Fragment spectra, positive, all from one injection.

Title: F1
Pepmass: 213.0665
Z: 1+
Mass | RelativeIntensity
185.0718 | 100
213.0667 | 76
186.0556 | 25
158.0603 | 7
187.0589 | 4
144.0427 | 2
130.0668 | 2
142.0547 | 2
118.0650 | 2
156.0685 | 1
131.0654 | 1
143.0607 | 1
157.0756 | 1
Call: [M+H]+, C12H8N2O2, c1c2nc3ccccc3oc-2cc(=O)c1N, 2-Amino-3H-phenoxazin-3-one [level 2]. Class: Benzoxazines. It comes off at 234 s.
Assigned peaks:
  m/z 143.0607 C9H7N2+ (C3H2O2 lost)
  m/z 157.0756 C10H9N2+ (C2O2 lost)
  m/z 158.0603 C10H8NO+ (C2HNO lost)
  m/z 185.0718 C11H9N2O+ (CO lost)
  m/z 186.0556 C11H8NO2+ (HCN lost)
  m/z 213.0667 precursor

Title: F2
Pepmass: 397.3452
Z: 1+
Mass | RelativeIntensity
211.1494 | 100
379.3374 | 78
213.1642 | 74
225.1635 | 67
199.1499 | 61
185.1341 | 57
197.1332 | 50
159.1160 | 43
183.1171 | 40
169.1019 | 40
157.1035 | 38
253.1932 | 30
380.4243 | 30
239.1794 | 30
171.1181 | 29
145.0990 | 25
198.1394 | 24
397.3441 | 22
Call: Ion formula C28H45O+; adduct and structure open. Likely class: Steroids and steroid derivatives. It comes off at 498 s.
Assigned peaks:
  m/z 159.1160 C12H15+
  m/z 169.1019 C13H13+
  m/z 183.1171 C14H15+
  m/z 197.1332 C15H17+
  m/z 211.1494 C16H19+ (C12H26O lost)
  m/z 213.1642 C16H21+ (C12H24O lost)
  m/z 225.1635 C17H21+ (C11H24O lost)
  m/z 239.1794 C18H23+ (C10H22O lost)
  m/z 379.3374 C28H43+ (H2O lost)
  m/z 397.3441 precursor

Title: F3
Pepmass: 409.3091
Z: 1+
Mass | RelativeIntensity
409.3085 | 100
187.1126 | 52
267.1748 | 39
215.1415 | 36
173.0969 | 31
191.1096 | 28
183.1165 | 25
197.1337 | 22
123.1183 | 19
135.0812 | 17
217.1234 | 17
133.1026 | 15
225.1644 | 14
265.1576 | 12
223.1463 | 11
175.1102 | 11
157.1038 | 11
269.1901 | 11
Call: Ion formula C28H41O2+; adduct and structure open. It comes off at 469 s.
Assigned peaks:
  m/z 135.0812 C9H11O+
  m/z 173.0969 C12H13O+
  m/z 183.1165 C14H15+
  m/z 187.1126 C13H15O+
  m/z 197.1337 C15H17+
  m/z 215.1415 C15H19O+ (C13H22O lost)
  m/z 217.1234 C14H17O2+ (C14H24 lost)
  m/z 225.1644 C17H21+ (C11H20O2 lost)
  m/z 265.1576 C19H21O+ (C9H20O lost)
  m/z 267.1748 C19H23O+ (C9H18O lost)
  m/z 269.1901 C19H25O+ (C9H16O lost)
  m/z 409.3085 precursor

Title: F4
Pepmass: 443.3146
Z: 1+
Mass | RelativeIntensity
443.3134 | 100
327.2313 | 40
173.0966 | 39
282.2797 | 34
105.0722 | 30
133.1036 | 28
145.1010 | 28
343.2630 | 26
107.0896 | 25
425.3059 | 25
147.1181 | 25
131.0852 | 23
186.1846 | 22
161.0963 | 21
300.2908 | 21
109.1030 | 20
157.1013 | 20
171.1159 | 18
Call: Ion formula C28H43O4+; adduct and structure open. It comes off at 459 s.
Assigned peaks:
  m/z 131.0852 C10H11+
  m/z 145.1010 C11H13+
  m/z 157.1013 C12H13+
  m/z 161.0963 C11H13O+
  m/z 171.1159 C13H15+
  m/z 173.0966 C12H13O+
  m/z 327.2313 C22H31O2+ (C6H12O2 lost)
  m/z 343.2630 C23H35O2+ (C5H8O2 lost)
  m/z 425.3059 C28H41O3+ (H2O lost)
  m/z 443.3134 precursor

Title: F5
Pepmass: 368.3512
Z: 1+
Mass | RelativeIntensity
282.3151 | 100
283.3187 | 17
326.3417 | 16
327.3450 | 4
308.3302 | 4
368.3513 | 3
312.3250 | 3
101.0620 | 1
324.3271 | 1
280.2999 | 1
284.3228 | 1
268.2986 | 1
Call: Ion formula C23H46NO2+; adduct and structure open. It comes off at 543 s.
Assigned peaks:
  m/z 282.3151 C19H40N+ (C4H6O2 lost)
  m/z 326.3417 C21H44NO+ (C2H2O lost)
  m/z 368.3513 precursor

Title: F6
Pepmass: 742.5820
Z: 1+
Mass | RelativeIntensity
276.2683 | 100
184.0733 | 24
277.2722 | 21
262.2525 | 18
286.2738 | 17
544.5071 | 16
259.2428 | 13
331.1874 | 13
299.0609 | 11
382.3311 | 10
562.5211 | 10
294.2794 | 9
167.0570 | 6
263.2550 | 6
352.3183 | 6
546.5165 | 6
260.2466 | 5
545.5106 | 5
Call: [M+H]+ of HexCer 36:2;O3, C42H79NO9. It comes off at 542 s.
Assigned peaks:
  m/z 184.0733 C9H12O4+•
  m/z 259.2428 C19H31+
  m/z 262.2525 C18H32N+
  m/z 276.2683 C19H34N+
  m/z 286.2738 C17H36NO2+
  m/z 294.2794 C19H36NO+
  m/z 382.3311 C23H44NO3+
  m/z 544.5071 C36H66NO2+ (C6H14O7 lost)
  m/z 562.5211 C36H68NO3+ (C6H12O6 lost)

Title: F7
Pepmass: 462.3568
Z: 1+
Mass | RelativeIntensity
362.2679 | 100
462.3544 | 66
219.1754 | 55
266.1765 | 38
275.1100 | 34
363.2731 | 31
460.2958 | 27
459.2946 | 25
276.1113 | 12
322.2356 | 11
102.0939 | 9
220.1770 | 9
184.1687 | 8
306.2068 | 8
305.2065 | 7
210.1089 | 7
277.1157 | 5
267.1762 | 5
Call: C28H48NO4+; most likely C28H47NO4 as [M+H]+. No structure assigned. It comes off at 301 s.
Possible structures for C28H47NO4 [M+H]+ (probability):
  CC(C)(C)c1cc(CCC(=O)OCCN2C(C)(C)CC(O)CC2(C)C)cc(C(C)(C)C)c1O (in silico), p=0.16
  CCCCc1cc(CCC(=O)OCCN2C(C)(C)CC(O)CC2(C)C)cc(CCCC)c1O, p=0.15
  other, p=0.69
Assigned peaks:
  m/z 184.1687 C11H22NO+
  m/z 219.1754 C15H23O+
  m/z 266.1765 C15H24NO3+ (C13H24O lost)
  m/z 306.2068 C18H28NO3+ (C10H20O lost)
  m/z 322.2356 C19H32NO3+ (C9H16O lost)
  m/z 362.2679 C22H36NO3+ (C6H12O lost)
  m/z 462.3544 precursor

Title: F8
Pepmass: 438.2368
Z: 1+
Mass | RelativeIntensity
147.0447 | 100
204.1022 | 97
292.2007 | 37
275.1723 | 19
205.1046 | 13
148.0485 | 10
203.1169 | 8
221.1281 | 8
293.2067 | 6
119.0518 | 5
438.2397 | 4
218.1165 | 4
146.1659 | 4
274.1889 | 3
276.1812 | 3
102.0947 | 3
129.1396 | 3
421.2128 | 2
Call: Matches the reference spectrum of Dicoumaroyl Spermidine. Formula C25H31N3O4, ion [M+H]+, structure O=C(C=Cc1ccc(O)cc1)NCCCCNCCCNC(=O)C=Cc1ccc(O)cc1. It comes off at 189 s.
Assigned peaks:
  m/z 129.1396 C7H17N2+
  m/z 146.1659 C7H20N3+
  m/z 147.0447 C9H7O2+ coumaroyl acylium
  m/z 203.1169 C12H15N2O+
  m/z 204.1022 C12H14NO2+
  m/z 221.1281 C12H17N2O2+
  m/z 292.2007 C16H26N3O2+ (C9H6O2 lost)
  m/z 421.2128 C25H29N2O4+ (NH3 lost)
  m/z 438.2397 precursor

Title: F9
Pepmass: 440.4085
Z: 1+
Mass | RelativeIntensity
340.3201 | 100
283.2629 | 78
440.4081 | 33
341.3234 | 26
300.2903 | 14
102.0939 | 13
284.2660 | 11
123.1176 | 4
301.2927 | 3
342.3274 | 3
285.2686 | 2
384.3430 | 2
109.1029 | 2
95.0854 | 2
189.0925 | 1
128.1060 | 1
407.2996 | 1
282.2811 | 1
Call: C27H54NO3+; most likely C27H53NO3 as [M+H]+. No structure assigned. It comes off at 402 s.
Possible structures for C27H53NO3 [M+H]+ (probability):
  CCCCCCCCCCCCCCCC(=O)OCCN1C(C)(C)CC(O)CC1(C)C (in silico), p=0.20
  other, p=0.80
Assigned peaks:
  m/z 283.2629 C18H35O2+ (C9H19NO lost)
  m/z 300.2903 C18H38NO2+ (C9H16O lost)
  m/z 340.3201 C21H42NO2+ (C6H12O lost)
  m/z 440.4081 precursor

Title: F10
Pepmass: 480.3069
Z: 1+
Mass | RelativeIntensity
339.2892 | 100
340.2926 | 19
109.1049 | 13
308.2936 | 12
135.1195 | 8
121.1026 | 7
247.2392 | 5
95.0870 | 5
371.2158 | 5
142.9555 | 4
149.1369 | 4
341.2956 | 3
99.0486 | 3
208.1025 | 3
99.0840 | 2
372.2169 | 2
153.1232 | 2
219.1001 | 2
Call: LPE 18:1, C23H46NO7P, [M+H]+; lysophosphatidylethanolamine by its class-specific fragments. It comes off at 362 s.
Assigned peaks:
  m/z 308.2936 C20H38NO+ (C3H9O6P lost)
  m/z 339.2892 C21H39O3+ (C2H8NO4P lost)

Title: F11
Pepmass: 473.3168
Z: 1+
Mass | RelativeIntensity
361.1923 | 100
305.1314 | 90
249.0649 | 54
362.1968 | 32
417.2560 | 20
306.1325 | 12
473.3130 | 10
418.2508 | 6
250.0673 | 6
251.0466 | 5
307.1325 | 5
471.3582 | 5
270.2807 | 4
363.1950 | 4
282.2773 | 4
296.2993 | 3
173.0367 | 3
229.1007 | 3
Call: C29H46O3P+; most likely C29H45O3P as [M+H]+. No structure assigned. It comes off at 507 s.
Possible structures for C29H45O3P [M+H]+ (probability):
  CC(C)(C)c1ccc(OP(C)(=O)Oc2ccc(C(C)(C)C)cc2C(C)(C)C)c(C(C)(C)C)c1, p=0.25
  bis(2,4-ditert-butylphenyl) methyl phosphite, COP(Oc1ccc(C(C)(C)C)cc1C(C)(C)C)Oc1ccc(C(C)(C)C)cc1C(C)(C)C, p=0.14
  Cc1cc(C(C)(C)C)c(OP(O)Oc2ccc(C(C)(C)C)cc2C(C)(C)C)c(C(C)(C)C)c1, p=0.11
  other, p=0.50
Assigned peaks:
  m/z 305.1314 C17H22O3P+ (C12H24 lost)
  m/z 361.1923 C21H30O3P+ (C8H16 lost)
  m/z 417.2560 C25H38O3P+ (C4H8 lost)
  m/z 473.3130 precursor

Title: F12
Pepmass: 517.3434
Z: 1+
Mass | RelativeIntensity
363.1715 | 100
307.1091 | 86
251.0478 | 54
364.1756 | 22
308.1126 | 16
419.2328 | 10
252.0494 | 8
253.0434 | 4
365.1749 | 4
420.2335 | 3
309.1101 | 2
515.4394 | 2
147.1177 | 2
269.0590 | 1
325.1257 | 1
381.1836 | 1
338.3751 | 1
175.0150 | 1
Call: C31H50O4P+; most likely C31H49O4P as [M+H]+. No structure assigned. Likely class: Organic phosphoric acids and derivatives. It comes off at 532 s.
Possible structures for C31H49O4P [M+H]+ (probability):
  CC(C)OP(=O)(Oc1ccc(C(C)(C)C)cc1C(C)(C)C)Oc1ccc(C(C)(C)C)cc1C(C)(C)C (in silico), p=0.14
  CCCOP(=O)(Oc1ccc(C(C)(C)C)cc1C(C)(C)C)Oc1ccc(C(C)(C)C)cc1C(C)(C)C (in silico), p=0.06
  other, p=0.80
Assigned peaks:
  m/z 307.1091 C16H20O4P+
  m/z 363.1715 C20H28O4P+ (C11H22 lost)
  m/z 419.2328 C24H36O4P+ (C7H14 lost)

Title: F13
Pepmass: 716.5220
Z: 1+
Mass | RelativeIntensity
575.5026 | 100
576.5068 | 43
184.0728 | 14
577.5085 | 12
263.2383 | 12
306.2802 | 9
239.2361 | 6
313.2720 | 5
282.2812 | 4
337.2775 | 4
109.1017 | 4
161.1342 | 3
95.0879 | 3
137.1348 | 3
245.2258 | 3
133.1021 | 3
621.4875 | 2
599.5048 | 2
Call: Ion formula C39H75NO8P+; adduct and structure open. Likely class: Glycerophospholipids. It comes off at 509 s.
Assigned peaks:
  m/z 184.0728 C5H15NO4P+
  m/z 239.2361 C16H31O+
  m/z 263.2383 C18H31O+
  m/z 306.2802 C20H36NO+
  m/z 313.2720 C19H37O3+
  m/z 575.5026 C37H67O4+ (C2H8NO4P lost)

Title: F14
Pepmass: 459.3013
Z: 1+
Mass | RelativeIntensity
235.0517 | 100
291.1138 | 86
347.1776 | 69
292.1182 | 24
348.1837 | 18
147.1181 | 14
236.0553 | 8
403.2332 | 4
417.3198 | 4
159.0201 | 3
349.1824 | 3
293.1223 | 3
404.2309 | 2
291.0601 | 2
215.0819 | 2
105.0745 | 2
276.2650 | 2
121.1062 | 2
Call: C28H44O3P+; most likely C28H43O3P as [M+H]+. No structure assigned. Likely class: Benzene and substituted derivatives. It comes off at 512 s.
Possible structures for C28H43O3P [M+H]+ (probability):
  bis(2,4-ditert-butylphenyl) hydrogen phosphite, CC(C)(C)c1ccc(OP(O)Oc2ccc(C(C)(C)C)cc2C(C)(C)C)c(C(C)(C)C)c1, p=0.49
  bis(3,5-ditert-butylphenyl) hydrogen phosphite, CC(C)(C)c1cc(OP(O)Oc2cc(C(C)(C)C)cc(C(C)(C)C)c2)cc(C(C)(C)C)c1, p=0.03
  bis(3,4-ditert-butylphenyl) hydrogen phosphite, CC(C)(C)c1ccc(OP(O)Oc2ccc(C(C)(C)C)c(C(C)(C)C)c2)cc1C(C)(C)C, p=0.03
  other, p=0.45
Assigned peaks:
  m/z 235.0517 C12H12O3P+
  m/z 291.1138 C16H20O3P+ (C12H24 lost)
  m/z 347.1776 C20H28O3P+ (C8H16 lost)

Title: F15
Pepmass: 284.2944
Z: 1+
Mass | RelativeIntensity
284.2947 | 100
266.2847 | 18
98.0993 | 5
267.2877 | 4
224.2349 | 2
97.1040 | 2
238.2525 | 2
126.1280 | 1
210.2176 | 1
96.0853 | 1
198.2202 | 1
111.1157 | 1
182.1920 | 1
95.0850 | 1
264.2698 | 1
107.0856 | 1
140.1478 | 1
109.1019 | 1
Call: C18H38NO+; most likely C18H37NO as [M+H]+. No structure assigned. It comes off at 507 s.
Possible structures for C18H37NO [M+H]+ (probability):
  N-octadecylidenehydroxylamine, CCCCCCCCCCCCCCCCCC=NO, p=0.32
  N-octadecan-2-ylidenehydroxylamine, CCCCCCCCCCCCCCCCC(C)=NO, p=0.13
  other, p=0.55
Assigned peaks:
  m/z 126.1280 C8H16N+ (C10H22O lost)
  m/z 238.2525 C16H32N+ (C2H6O lost)
  m/z 266.2847 C18H36N+ (H2O lost)
  m/z 284.2947 precursor

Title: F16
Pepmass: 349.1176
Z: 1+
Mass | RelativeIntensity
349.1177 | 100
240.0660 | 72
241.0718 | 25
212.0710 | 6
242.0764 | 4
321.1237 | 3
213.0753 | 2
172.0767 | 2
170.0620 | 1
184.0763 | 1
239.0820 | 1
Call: C20H17N2O4+; most likely C20H16N2O4 as [M+H]+. No structure assigned. It comes off at 192 s.
Assigned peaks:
  m/z 212.0710 C13H10NO2+ (C7H7NO2 lost)
  m/z 240.0660 C14H10NO3+ (C6H7NO lost)
  m/z 349.1177 precursor

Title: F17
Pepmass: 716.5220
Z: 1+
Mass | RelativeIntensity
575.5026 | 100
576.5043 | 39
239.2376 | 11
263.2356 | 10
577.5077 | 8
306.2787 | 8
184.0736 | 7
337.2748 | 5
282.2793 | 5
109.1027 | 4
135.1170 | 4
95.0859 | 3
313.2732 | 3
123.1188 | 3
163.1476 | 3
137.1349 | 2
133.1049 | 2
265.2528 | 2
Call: Ion formula C39H75NO8P+; adduct and structure open. It comes off at 472 s.
Assigned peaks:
  m/z 135.1170 C10H15+
  m/z 184.0736 C5H15NO4P+
  m/z 239.2376 C16H31O+
  m/z 263.2356 C18H31O+
  m/z 282.2793 C18H36NO+
  m/z 306.2787 C20H36NO+
  m/z 337.2748 C21H37O3+
  m/z 575.5026 C37H67O4+ (C2H8NO4P lost)

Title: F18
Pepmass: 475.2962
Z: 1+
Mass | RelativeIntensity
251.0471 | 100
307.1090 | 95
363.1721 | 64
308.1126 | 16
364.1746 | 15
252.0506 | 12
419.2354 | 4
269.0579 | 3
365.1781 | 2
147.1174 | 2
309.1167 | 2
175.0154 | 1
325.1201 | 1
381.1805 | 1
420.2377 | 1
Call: C28H44O4P+; most likely C28H43O4P as [M+H]+. No structure assigned. Likely class: Organic phosphoric acids and derivatives. It comes off at 423 s.
Possible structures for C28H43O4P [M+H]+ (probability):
  bis(2,4-ditert-butylphenyl) hydrogen phosphate, CC(C)(C)c1ccc(OP(=O)(O)Oc2ccc(C(C)(C)C)cc2C(C)(C)C)c(C(C)(C)C)c1, p=0.30
  bis(2,6-ditert-butylphenyl) hydrogen phosphate, CC(C)(C)c1cccc(C(C)(C)C)c1OP(=O)(O)Oc1c(C(C)(C)C)cccc1C(C)(C)C, p=0.07
  CC(C)(C)CC(C)(C)c1ccc(OP(=O)(O)Oc2ccc(C(C)(C)CC(C)(C)C)cc2)cc1, p=0.04
  bis(3,5-ditert-butylphenyl) hydrogen phosphate, CC(C)(C)c1cc(OP(=O)(O)Oc2cc(C(C)(C)C)cc(C(C)(C)C)c2)cc(C(C)(C)C)c1, p=0.03
  other, p=0.56
Assigned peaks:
  m/z 251.0471 C12H12O4P+
  m/z 307.1090 C16H20O4P+ (C12H24 lost)
  m/z 363.1721 C20H28O4P+ (C8H16 lost)
  m/z 419.2354 C24H36O4P+ (C4H8 lost)

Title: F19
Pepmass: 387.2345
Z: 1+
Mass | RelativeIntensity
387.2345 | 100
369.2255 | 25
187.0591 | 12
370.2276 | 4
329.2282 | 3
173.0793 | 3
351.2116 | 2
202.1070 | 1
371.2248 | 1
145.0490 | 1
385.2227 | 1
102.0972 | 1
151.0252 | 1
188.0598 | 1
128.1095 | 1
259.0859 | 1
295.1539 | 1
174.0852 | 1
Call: C18H36NaO7+; most likely C18H36O7 as [M+Na]+. No structure assigned. It comes off at 228 s.
Possible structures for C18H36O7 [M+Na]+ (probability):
  [(2R,3R,4R,5S)-2,3,4,5,6-pentahydroxyhexyl] dodecanoate, CCCCCCCCCCCC(=O)OCC(O)C(O)C(O)C(O)CO, p=0.30
  CCCCCCCCCCCC(=O)OC(CO)C(O)C(O)C(O)CO, p=0.17
  CCCCCCCCCCCC(=O)OC(C(O)CO)C(O)C(O)CO, p=0.08
  other, p=0.45
Assigned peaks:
  m/z 173.0793 C6H14NaO4+
  m/z 187.0591 C8H11O5+
  m/z 329.2282 C16H34NaO5+ (C2H2O2 lost)
  m/z 369.2255 C18H34NaO6+ (H2O lost)
  m/z 387.2345 precursor

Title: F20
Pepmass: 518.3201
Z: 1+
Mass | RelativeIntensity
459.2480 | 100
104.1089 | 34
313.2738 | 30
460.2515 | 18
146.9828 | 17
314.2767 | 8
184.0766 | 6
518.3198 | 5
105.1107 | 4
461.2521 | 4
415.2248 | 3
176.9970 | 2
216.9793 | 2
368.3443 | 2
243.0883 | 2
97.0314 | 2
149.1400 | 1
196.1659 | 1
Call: [M+Na]+ of LPC 16:0, C24H50NO7P. It comes off at 360 s.
Assigned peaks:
  m/z 146.9828 C2H5NaO4P+
  m/z 184.0766 C12H10NO+
  m/z 313.2738 C19H37O3+
  m/z 459.2480 C21H41NaO7P+ (C3H9N lost)
  m/z 518.3198 precursor

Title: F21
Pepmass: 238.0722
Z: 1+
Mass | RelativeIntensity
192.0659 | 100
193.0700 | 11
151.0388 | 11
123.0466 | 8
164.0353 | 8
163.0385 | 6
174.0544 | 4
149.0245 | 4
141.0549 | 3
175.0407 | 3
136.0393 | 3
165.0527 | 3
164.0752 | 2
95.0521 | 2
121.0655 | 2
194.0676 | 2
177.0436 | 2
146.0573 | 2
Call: C11H12NO5+; most likely C11H11NO5 as [M+H]+. No structure assigned. Likely class: Carboxylic acids and derivatives. It comes off at 137 s.
Possible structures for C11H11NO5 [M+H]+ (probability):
  CC(C(=O)O)N1Cc2c(O)cc(O)cc2C1=O (in silico), p=0.19
  other, p=0.81
Assigned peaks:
  m/z 151.0388 C8H7O3+ (C3H5NO2 lost)
  m/z 163.0385 C9H7O3+ (C2H5NO2 lost)
  m/z 164.0353 C8H6NO3+ (C3H6O2 lost)
  m/z 192.0659 C10H10NO3+ (CH2O2 lost)

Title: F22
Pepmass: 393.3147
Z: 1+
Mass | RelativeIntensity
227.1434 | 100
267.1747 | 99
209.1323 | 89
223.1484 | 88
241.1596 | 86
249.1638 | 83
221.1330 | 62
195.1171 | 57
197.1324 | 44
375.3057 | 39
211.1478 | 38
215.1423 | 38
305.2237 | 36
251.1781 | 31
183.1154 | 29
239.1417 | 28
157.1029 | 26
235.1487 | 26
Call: Tentative composition C28H41O+. It comes off at 455 s.
Assigned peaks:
  m/z 195.1171 C15H15+ (C13H26O lost)
  m/z 197.1324 C15H17+ (C13H24O lost)
  m/z 209.1323 C16H17+ (C12H24O lost)
  m/z 211.1478 C16H19+ (C12H22O lost)
  m/z 215.1423 C15H19O+ (C13H22 lost)
  m/z 221.1330 C17H17+ (C11H24O lost)
  m/z 223.1484 C17H19+ (C11H22O lost)
  m/z 227.1434 C16H19O+ (C12H22 lost)
  m/z 235.1487 C18H19+ (C10H22O lost)
  m/z 239.1417 C17H19O+ (C11H22 lost)
  m/z 241.1596 C17H21O+ (C11H20 lost)
  m/z 249.1638 C19H21+ (C9H20O lost)
  m/z 251.1781 C19H23+ (C9H18O lost)
  m/z 267.1747 C19H23O+ (C9H18 lost)
  m/z 375.3057 C28H39+ (H2O lost)

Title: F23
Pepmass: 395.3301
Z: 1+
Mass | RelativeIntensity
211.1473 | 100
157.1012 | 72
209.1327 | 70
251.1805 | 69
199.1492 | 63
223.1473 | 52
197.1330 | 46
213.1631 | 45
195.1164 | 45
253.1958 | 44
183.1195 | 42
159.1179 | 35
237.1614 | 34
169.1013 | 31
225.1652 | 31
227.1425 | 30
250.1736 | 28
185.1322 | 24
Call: Ion formula C28H43O+; adduct and structure open. Likely class: Steroids and steroid derivatives. It comes off at 483 s.
Assigned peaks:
  m/z 157.1012 C12H13+
  m/z 159.1179 C12H15+
  m/z 169.1013 C13H13+
  m/z 185.1322 C14H17+
  m/z 195.1164 C15H15+
  m/z 197.1330 C15H17+ (C13H26O lost)
  m/z 199.1492 C15H19+ (C13H24O lost)
  m/z 209.1327 C16H17+ (C12H26O lost)
  m/z 211.1473 C16H19+ (C12H24O lost)
  m/z 213.1631 C16H21+ (C12H22O lost)
  m/z 223.1473 C17H19+ (C11H24O lost)
  m/z 225.1652 C17H21+ (C11H22O lost)
  m/z 227.1425 C16H19O+ (C12H24 lost)
  m/z 251.1805 C19H23+ (C9H20O lost)
  m/z 253.1958 C19H25+ (C9H18O lost)

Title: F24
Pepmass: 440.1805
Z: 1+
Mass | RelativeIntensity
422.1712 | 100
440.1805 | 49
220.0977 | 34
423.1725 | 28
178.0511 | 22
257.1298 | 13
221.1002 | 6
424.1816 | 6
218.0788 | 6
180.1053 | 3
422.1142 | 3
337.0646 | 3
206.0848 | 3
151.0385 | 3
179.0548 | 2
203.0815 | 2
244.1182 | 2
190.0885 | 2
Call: Ion formula C23H26N3O6+; adduct and structure open. It comes off at 163 s.
Assigned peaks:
  m/z 220.0977 C12H14NO3+
  m/z 257.1298 C15H17N2O2+ (C8H9NO4 lost)
  m/z 422.1712 C23H24N3O5+ (H2O lost)
  m/z 440.1805 precursor

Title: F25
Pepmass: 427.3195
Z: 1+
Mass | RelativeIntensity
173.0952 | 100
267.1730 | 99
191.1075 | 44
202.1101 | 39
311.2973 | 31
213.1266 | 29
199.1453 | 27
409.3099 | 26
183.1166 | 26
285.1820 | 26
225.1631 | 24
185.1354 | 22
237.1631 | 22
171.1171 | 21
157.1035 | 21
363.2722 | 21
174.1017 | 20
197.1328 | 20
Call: Ion formula C28H43O3+; adduct and structure open. Likely class: Steroids and steroid derivatives. It comes off at 427 s.
Assigned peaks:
  m/z 171.1171 C13H15+
  m/z 173.0952 C12H13O+
  m/z 183.1166 C14H15+
  m/z 191.1075 C12H15O2+
  m/z 197.1328 C15H17+
  m/z 213.1266 C15H17O+
  m/z 225.1631 C17H21+
  m/z 237.1631 C18H21+ (C10H22O3 lost)
  m/z 267.1730 C19H23O+ (C9H20O2 lost)
  m/z 409.3099 C28H41O2+ (H2O lost)

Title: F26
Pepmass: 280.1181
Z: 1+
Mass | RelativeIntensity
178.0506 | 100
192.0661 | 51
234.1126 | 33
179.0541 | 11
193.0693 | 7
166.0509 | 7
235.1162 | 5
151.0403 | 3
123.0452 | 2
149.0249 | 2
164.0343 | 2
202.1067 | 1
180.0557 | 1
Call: C14H18NO5+; most likely C14H17NO5 as [M+H]+. No structure assigned. Likely class: Carboxylic acids and derivatives. It comes off at 213 s.
Possible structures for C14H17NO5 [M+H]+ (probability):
  CC(C)CC(C(=O)O)N1Cc2c(O)cc(O)cc2C1=O (in silico), p=0.22
  other, p=0.78
Assigned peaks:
  m/z 166.0509 C8H8NO3+ (C6H10O2 lost)
  m/z 178.0506 C9H8NO3+ (C5H10O2 lost)
  m/z 192.0661 C10H10NO3+ (C4H8O2 lost)
  m/z 234.1126 C13H16NO3+ (CH2O2 lost)

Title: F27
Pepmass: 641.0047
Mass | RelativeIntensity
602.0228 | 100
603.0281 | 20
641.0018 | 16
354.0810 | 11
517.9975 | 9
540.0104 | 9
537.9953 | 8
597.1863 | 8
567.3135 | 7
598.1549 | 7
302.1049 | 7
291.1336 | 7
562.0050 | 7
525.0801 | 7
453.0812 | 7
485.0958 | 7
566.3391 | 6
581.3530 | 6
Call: Unassigned. It comes off at 213 s.

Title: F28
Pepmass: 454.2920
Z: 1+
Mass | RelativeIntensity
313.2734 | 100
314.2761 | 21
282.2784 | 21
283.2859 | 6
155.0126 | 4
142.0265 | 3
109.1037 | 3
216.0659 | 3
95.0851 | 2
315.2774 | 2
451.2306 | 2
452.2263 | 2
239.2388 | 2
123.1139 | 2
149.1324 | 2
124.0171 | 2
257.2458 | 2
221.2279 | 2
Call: Lipid: LPE 16:0 (C21H44NO7P, [M+H]+). The spectrum gives chain length, not branching or attachment site. It comes off at 358 s.
Assigned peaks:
  m/z 282.2784 C18H36NO+ (C3H9O6P lost)
  m/z 313.2734 C19H37O3+ (C2H8NO4P lost)

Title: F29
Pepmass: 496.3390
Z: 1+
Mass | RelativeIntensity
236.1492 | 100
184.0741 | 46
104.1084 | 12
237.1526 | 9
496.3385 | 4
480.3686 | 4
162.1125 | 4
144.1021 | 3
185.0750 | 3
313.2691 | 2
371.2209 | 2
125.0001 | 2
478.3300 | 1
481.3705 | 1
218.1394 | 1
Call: Fragments are those of a lysophosphatidylcholine. Mass fits LPC 16:0, C24H50NO7P, as [M+H]+. It comes off at 363 s.
Assigned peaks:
  m/z 184.0741 C5H15NO4P+
  m/z 496.3385 precursor

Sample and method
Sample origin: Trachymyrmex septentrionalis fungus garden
Acquired on: maXis
Extract: dichloromethane:methanol 2:1
Method: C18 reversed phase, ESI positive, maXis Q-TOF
Material: ant trash material
Dataset: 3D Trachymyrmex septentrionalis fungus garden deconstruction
Keywords: Trachymyrmex septentrionalis, Fungus garden
